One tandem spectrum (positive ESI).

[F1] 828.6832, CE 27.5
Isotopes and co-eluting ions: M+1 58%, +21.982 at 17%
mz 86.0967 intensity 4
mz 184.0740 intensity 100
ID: Lipid: PC O-40:2 (C48H94NO7P, [M+H]+). Sum composition; the individual chains are not resolved. Retention time: 16.9 min.
Assigned peaks: 86.0967: C5H12N+ | 184.0740: C5H15NO4P+

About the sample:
Mass spectrometer: Thermo Q Exactive Orbitrap
This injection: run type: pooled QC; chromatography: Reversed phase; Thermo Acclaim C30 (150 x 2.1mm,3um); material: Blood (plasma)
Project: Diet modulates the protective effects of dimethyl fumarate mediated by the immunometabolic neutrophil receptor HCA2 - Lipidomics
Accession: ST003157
